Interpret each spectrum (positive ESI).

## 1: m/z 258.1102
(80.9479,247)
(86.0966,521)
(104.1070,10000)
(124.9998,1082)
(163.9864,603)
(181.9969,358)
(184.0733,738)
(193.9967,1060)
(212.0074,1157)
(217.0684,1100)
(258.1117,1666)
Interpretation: The ion is C8H21NO6P+. This ion alone may not settle the call. It comes off at 0.6 min.
Peaks:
  86.0966: C5H12N+
  104.1070: C5H14NO+
  124.9998: C2H6O4P+
  184.0733: C5H15NO4P+ (loss of C3H6O2)
  258.1117: C8H21NO6P+ (precursor)

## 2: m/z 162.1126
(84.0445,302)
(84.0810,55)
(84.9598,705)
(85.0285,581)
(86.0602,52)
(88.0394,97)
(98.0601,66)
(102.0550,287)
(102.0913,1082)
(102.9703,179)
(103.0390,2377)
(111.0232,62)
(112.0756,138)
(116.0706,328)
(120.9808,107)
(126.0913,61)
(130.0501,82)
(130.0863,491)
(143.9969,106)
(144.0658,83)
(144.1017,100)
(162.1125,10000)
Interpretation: The ion is C7H16NO3+. It comes off at 0.7 min.
Peaks:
  84.0445: C4H6NO+ (loss of C3H10O2)
  85.0285: C4H5O2+ (loss of C3H11NO)
  88.0394: C3H6NO2+ (loss of C4H10O)
  102.0550: C4H8NO2+ (loss of C3H8O)
  102.0913: C5H12NO+ (loss of C2H4O2)
  103.0390: C4H7O3+ (loss of C3H9N)
  112.0756: C6H10NO+ (loss of CH6O2)
  116.0706: C5H10NO2+ (loss of C2H6O)
  130.0863: C6H12NO2+ (loss of CH4O)
  144.1017: C7H14NO2+ (loss of H2O)
  162.1125: C7H16NO3+ (precursor)

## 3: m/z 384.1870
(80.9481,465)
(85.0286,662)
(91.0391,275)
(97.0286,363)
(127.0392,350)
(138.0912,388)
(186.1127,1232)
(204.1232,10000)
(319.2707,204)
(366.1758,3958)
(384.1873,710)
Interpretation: Formula C15H29NO10 ([M+H]+), rings plus double bonds: 2. No structure assigned. It comes off at 0.7 min.
Peaks:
  85.0286: C4H5O2+
  186.1127: C9H16NO3+
  204.1232: C9H18NO4+
  366.1758: C15H28NO9+ (loss of H2O)
  384.1873: C15H30NO10+ (precursor)

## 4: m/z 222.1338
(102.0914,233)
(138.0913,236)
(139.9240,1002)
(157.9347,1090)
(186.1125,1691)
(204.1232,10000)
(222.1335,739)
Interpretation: C9H20NO5+; most likely C9H19NO5 as [M+H]+. No structure assigned. Likely class: Organooxygen compounds. It comes off at 0.8 min.
Peaks:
  186.1125: C9H16NO3+ (loss of 2 H2O)
  204.1232: C9H18NO4+ (loss of H2O)
  222.1335: C9H20NO5+ (precursor)

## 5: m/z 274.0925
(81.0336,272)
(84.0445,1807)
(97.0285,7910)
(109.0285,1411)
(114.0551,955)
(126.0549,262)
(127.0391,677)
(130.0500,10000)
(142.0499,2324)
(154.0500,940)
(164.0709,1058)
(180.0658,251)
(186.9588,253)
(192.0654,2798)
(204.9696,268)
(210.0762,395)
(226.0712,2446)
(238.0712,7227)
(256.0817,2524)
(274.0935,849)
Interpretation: The ion is C11H16NO7+. It comes off at 0.9 min.
Structure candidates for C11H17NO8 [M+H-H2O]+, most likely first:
  N-Fructosyl pyroglutamate, O=C(O)C1CCC(=O)N1CC1(O)OC(CO)C(O)C1O 0.12
  O=C(O)C1CCC(=O)N1CC1(O)OCC(O)C(O)C1O 0.07
  O=C(CN1C(=O)CCC1C(=O)O)C(O)C(O)C(O)CO 0.04
  not listed 0.77
Peaks:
  84.0445: C4H6NO+
  97.0285: C5H5O2+
  109.0285: C6H5O2+
  114.0551: C5H8NO2+
  127.0391: C6H7O3+
  130.0500: C5H8NO3+
  142.0499: C6H8NO3+
  154.0500: C7H8NO3+
  164.0709: C9H10NO2+
  192.0654: C10H10NO3+ (loss of CH6O4)
  226.0712: C10H12NO5+ (loss of CH4O2)
  238.0712: C11H12NO5+ (loss of 2 H2O)
  256.0817: C11H14NO6+ (loss of H2O)
  274.0935: C11H16NO7+ (precursor)

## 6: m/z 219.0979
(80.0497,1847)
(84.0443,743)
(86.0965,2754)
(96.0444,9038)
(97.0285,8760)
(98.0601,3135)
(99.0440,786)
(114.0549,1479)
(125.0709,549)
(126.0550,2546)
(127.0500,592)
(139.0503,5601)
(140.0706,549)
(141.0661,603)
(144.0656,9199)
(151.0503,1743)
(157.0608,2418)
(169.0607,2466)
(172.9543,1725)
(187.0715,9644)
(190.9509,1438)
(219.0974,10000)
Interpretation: C8H15N2O5+; most likely C8H14N2O5 as [M+H]+. No structure assigned. It comes off at 0.9 min.
Peaks:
  80.0497: C5H6N+
  84.0443: C4H6NO+
  86.0965: C5H12N+
  96.0444: C5H6NO+
  97.0285: C5H5O2+
  98.0601: C5H8NO+
  99.0440: C5H7O2+
  114.0549: C5H8NO2+
  125.0709: C6H9N2O+ (loss of C2H6O4)
  126.0550: C6H8NO2+ (loss of C2H7NO3)
  127.0500: C5H7N2O2+ (loss of C3H8O3)
  139.0503: C6H7N2O2+ (loss of C2H8O3)
  140.0706: C7H10NO2+ (loss of CH5NO3)
  141.0661: C6H9N2O2+ (loss of C2H6O3)
  144.0656: C6H10NO3+ (loss of C2H5NO2)
  151.0503: C7H7N2O2+ (loss of CH8O3)
  157.0608: C6H9N2O3+ (loss of C2H6O2)
  169.0607: C7H9N2O3+ (loss of CH6O2)
  187.0715: C7H11N2O4+ (loss of CH4O)
  219.0974: C8H15N2O5+ (precursor)

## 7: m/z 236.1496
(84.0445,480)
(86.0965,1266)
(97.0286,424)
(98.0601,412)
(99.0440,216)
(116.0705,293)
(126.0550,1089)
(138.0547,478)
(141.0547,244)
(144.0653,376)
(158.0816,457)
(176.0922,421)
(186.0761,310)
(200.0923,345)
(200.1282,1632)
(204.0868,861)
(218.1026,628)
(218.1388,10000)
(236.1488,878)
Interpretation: C10H22NO5+; most likely C10H21NO5 as [M+H]+. No structure assigned. It comes off at 0.9 min.
Peaks:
  84.0445: C4H6NO+
  86.0965: C5H12N+
  97.0286: C5H5O2+
  98.0601: C5H8NO+
  126.0550: C6H8NO2+
  138.0547: C7H8NO2+ (loss of C3H14O3)
  158.0816: C7H12NO3+ (loss of C3H10O2)
  176.0922: C7H14NO4+ (loss of C3H8O)
  200.1282: C10H18NO3+ (loss of 2 H2O)
  218.1388: C10H20NO4+ (loss of H2O)
  236.1488: C10H22NO5+ (precursor)

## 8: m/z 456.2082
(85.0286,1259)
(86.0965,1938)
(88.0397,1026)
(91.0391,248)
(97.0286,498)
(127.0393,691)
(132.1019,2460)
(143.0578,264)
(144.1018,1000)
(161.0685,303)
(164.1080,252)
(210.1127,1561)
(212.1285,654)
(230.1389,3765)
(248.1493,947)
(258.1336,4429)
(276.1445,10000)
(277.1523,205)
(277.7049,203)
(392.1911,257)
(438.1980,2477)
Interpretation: The ion is C18H34NO12+. It comes off at 1.0 min.
Peaks:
  85.0286: C4H5O2+
  86.0965: C5H12N+
  88.0397: C3H6NO2+
  97.0286: C5H5O2+
  127.0393: C6H7O3+
  132.1019: C6H14NO2+
  144.1018: C7H14NO2+
  210.1127: C11H16NO3+
  212.1285: C11H18NO3+
  230.1389: C11H20NO4+
  248.1493: C11H22NO5+
  258.1336: C12H20NO5+
  276.1445: C12H22NO6+
  438.1980: C18H32NO11+ (loss of H2O)

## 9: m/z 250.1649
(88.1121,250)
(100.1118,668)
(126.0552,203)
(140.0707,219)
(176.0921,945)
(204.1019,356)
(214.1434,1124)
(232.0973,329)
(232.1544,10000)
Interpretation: C11H24NO5+; most likely C11H23NO5 as [M+H]+. No structure assigned. Likely class: Organooxygen compounds. It comes off at 1.3 min.
Structure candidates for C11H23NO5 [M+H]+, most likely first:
  3,4,5,6-tetrahydroxy-2-(pentylamino)hexanal, CCCCCNC(C=O)C(O)C(O)C(O)CO 0.09
  CC(C)CCNCC1OC(O)(CO)C(O)C1O 0.04
  CC(C)CCNC(C=O)C(O)C(O)C(O)CO (in silico) 0.03
  not listed 0.84
Peaks:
  100.1118: C6H14N+
  176.0921: C7H14NO4+ (loss of C4H10O)
  214.1434: C11H20NO3+ (loss of 2 H2O)
  232.1544: C11H22NO4+ (loss of H2O)

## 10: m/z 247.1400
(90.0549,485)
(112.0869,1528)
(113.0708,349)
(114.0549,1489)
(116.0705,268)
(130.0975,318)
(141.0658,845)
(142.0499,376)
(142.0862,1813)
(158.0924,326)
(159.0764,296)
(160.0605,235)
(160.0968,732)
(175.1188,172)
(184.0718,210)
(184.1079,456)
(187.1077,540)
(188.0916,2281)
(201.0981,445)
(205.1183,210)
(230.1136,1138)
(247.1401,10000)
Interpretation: C9H19N4O4+; most likely C9H18N4O4 as [M+H]+. No structure assigned. It comes off at 1.5 min.
Structure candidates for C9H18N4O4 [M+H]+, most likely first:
  CCOC(=O)NC(CCCN=C(N)N)C(=O)O 0.11
  CC(O)C(=O)NC(CCCNC(=N)N)C(=O)O (in silico) 0.04
  3-hydroxypropionyl arginine, N=C(NCCCC(N)C(=O)O)NC(=O)CCO 0.04
  not listed 0.81
Peaks:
  90.0549: C3H8NO2+
  112.0869: C5H10N3+
  113.0708: C5H9N2O+
  114.0549: C5H8NO2+
  116.0705: C5H10NO2+
  130.0975: C5H12N3O+
  141.0658: C6H9N2O2+
  142.0499: C6H8NO3+
  142.0862: C7H12NO2+
  158.0924: C6H12N3O2+ (loss of C3H7NO2)
  159.0764: C6H11N2O3+ (loss of C3H8N2O)
  160.0605: C6H10NO4+ (loss of C3H9N3)
  160.0968: C7H14NO3+ (loss of C2H5N3O)
  175.1188: C6H15N4O2+ (loss of C3H4O2)
  184.0718: C7H10N3O3+ (loss of C2H9NO)
  184.1079: C8H14N3O2+ (loss of CH5NO2)
  187.1077: C8H15N2O3+ (loss of CH4N2O)
  188.0916: C8H14NO4+ (loss of CH5N3)
  201.0981: C7H13N4O3+ (loss of C2H6O)
  205.1183: C8H17N2O4+ (loss of CH2N2)
  230.1136: C9H16N3O4+ (loss of NH3)
  247.1401: C9H19N4O4+ (precursor)

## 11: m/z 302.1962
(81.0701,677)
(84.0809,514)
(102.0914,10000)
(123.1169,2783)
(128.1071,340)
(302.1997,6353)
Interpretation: Not annotated. It comes off at 2.2 min.

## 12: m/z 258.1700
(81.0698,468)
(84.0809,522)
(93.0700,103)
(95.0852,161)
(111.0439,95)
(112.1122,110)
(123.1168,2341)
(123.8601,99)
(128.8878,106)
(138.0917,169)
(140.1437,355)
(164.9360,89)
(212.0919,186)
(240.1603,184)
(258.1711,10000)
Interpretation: C13H24NO4+; most likely C13H23NO4 as [M+H]+. No structure assigned. It comes off at 2.5 min.
Structure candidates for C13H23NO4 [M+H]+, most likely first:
  4-oxo-4-(2,2,6,6-tetramethylpiperidin-4-yl)oxybutanoic acid, CC1(C)CC(OC(=O)CCC(=O)O)CC(C)(C)N1 0.49
  not listed 0.51
Peaks:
  81.0698: C6H9+
  84.0809: C5H10N+
  93.0700: C7H9+
  95.0852: C7H11+
  111.0439: C6H7O2+
  112.1122: C7H14N+
  123.1168: C9H15+
  138.0917: C8H12NO+
  140.1437: C9H18N+
  240.1603: C13H22NO3+ (loss of H2O)
  258.1711: C13H24NO4+ (precursor)

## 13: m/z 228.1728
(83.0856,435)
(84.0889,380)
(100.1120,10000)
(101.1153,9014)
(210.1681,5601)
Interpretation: No confident match or formula. It comes off at 2.9 min.

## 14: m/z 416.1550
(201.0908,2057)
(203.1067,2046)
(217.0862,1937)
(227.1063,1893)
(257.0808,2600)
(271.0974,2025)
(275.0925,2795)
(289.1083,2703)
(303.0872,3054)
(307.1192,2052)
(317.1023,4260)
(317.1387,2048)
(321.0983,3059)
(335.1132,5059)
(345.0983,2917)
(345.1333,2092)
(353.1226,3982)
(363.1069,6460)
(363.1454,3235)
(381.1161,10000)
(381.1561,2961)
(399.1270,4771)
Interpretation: Unassigned. It comes off at 3.3 min.

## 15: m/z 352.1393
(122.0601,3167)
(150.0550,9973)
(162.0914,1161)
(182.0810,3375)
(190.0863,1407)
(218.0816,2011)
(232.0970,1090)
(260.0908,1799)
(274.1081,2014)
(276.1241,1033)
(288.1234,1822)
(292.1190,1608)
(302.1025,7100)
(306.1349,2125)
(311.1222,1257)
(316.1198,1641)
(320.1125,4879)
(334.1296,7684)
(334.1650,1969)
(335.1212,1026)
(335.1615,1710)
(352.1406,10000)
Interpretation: C17H22NO7+; most likely C17H21NO7 as [M+H]+. No structure assigned. It comes off at 3.6 min.
Peaks:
  122.0601: C7H8NO+
  150.0550: C8H8NO2+
  162.0914: C10H12NO+
  182.0810: C9H12NO3+
  190.0863: C11H12NO2+
  218.0816: C12H12NO3+
  232.0970: C13H14NO3+
  274.1081: C15H16NO4+ (loss of C2H6O3)
  276.1241: C15H18NO4+ (loss of C2H4O3)
  288.1234: C16H18NO4+ (loss of CH2O2 + H2O)
  292.1190: C15H18NO5+ (loss of C2H4O2)
  302.1025: C16H16NO5+ (loss of CH6O2)
  320.1125: C16H18NO6+ (loss of CH4O)
  334.1296: C17H20NO6+ (loss of H2O)
  352.1406: C17H22NO7+ (precursor)

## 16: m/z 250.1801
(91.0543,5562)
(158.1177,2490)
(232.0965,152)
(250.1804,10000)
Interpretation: C15H24NO2+; most likely C15H24NO2 as [M]+. No structure assigned. It comes off at 3.7 min.
Structure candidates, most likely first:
  C[N+](C)(CCCCCC(=O)O)Cc1ccccc1 as [M]+ (in silico) 0.21
  8-(benzylamino)octanoic acid, O=C(O)CCCCCCCNCc1ccccc1 as [M+H]+ 0.03
  not listed 0.76
Peaks:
  91.0543: C7H7+
  158.1177: C8H16NO2+ (loss of C7H8)
  250.1804: C15H24NO2+ (precursor)

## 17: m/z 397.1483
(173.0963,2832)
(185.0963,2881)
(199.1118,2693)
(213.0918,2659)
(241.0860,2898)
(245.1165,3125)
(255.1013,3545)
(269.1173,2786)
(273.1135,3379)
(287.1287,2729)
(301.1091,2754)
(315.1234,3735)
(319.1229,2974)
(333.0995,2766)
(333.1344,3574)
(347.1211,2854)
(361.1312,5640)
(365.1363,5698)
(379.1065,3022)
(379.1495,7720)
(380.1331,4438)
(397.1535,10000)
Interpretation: No confident match or formula. It comes off at 3.7 min.

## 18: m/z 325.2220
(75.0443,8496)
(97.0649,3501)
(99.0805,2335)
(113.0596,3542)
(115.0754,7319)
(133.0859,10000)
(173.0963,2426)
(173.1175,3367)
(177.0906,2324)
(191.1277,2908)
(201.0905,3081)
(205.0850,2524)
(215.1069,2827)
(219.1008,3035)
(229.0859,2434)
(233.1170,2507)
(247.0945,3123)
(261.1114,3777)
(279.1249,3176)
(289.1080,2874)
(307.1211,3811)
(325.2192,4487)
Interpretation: C15H33O7+; most likely C15H32O7 as [M+H]+. No structure assigned. It comes off at 4.4 min.
Peaks:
  75.0443: C3H7O2+
  97.0649: C6H9O+
  99.0805: C6H11O+
  113.0596: C6H9O2+
  115.0754: C6H11O2+
  133.0859: C6H13O3+
  173.0963: C12H13O+
  173.1175: C9H17O3+
  177.0906: C11H13O2+
  191.1277: C9H19O4+
  325.2192: C15H33O7+ (precursor)

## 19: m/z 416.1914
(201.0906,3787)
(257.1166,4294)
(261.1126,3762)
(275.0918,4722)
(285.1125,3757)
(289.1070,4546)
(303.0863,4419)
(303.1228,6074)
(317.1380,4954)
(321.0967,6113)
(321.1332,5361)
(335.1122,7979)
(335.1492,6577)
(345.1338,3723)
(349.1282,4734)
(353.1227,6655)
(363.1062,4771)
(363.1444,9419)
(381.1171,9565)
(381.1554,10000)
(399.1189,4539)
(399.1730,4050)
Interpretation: Unknown. It comes off at 4.6 min.

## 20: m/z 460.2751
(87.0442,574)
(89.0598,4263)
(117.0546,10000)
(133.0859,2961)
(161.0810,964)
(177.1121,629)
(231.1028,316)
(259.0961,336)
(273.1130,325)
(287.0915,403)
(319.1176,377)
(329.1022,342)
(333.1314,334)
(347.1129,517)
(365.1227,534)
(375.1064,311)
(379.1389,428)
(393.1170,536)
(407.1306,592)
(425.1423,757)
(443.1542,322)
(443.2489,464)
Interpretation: C19H42NO11+; most likely C19H38O11 as [M+NH4]+. No structure assigned. It comes off at 4.6 min.
Structure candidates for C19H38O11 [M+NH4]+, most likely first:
  COC(=O)COCCOCCOCCOCCOCCOCCOCCOCCO 0.23
  O=C(O)CCOCCOCCOCCOCCOCCOCCOCCOCCO 0.07
  not listed 0.70
Peaks:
  87.0442: C4H7O2+
  89.0598: C4H9O2+
  117.0546: C5H9O3+
  133.0859: C6H13O3+
  161.0810: C7H13O4+
  177.1121: C8H17O4+
  443.2489: C19H39O11+ (loss of NH3)

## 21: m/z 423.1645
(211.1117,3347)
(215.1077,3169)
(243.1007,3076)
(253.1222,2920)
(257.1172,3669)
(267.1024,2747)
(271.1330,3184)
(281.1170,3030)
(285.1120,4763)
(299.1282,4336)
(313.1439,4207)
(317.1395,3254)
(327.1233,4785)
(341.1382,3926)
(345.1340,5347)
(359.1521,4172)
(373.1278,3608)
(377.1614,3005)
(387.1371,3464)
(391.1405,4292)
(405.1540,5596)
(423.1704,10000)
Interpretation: No confident match or formula. It comes off at 5.4 min.

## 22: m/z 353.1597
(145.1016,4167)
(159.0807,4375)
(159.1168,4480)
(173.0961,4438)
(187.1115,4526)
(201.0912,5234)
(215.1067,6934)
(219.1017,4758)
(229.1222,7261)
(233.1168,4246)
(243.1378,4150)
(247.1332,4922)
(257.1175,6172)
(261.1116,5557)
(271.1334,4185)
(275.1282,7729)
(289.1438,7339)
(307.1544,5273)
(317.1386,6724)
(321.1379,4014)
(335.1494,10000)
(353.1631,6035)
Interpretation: Unassigned. It comes off at 5.4 min.

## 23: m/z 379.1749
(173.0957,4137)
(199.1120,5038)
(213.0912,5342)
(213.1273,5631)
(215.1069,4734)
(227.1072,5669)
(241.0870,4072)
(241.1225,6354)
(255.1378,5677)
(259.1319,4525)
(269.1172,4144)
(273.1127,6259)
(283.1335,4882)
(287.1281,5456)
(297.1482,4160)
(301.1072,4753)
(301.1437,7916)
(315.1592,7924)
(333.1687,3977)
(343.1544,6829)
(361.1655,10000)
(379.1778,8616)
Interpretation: No annotation. It comes off at 5.9 min.

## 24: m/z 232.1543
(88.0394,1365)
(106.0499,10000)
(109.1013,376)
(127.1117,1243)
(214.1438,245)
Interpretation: The ion is C11H22NO4+. It comes off at 6.3 min.
Peaks:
  88.0394: C3H6NO2+
  106.0499: C3H8NO3+
  127.1117: C8H15O+

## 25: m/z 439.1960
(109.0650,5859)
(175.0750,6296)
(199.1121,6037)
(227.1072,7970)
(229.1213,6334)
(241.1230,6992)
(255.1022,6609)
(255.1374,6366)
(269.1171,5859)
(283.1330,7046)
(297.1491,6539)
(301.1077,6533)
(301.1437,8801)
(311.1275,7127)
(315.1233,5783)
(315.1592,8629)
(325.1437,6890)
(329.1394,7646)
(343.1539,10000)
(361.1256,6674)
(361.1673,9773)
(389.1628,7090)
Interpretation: The ion is C22H31O9+. It comes off at 6.4 min.
Peaks:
  109.0650: C7H9O+
  175.0750: C11H11O2+
  199.1121: C14H15O+
  227.1072: C15H15O2+
  241.1230: C16H17O2+
  255.1374: C17H19O2+
  297.1491: C19H21O3+
  301.1437: C18H21O4+
  311.1275: C19H19O4+
  315.1592: C19H23O4+
  325.1437: C20H21O4+
  329.1394: C19H21O5+
  343.1539: C20H23O5+ (loss of C2H8O4)

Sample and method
Source given for the study: environmental samples
Instrument: Q Exactive
Preparation in this study: Seawater acidified, solid phase extraction on PPL cartridges, eluted with 100% methanol; reverse phase C18 LC-MS on Q Exactive, positive electrospray.
Extract: solid phase extraction (PPL), methanol
Material: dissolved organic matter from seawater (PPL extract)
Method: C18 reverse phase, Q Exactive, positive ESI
Dataset: Lab ETNP 2017 and 2018
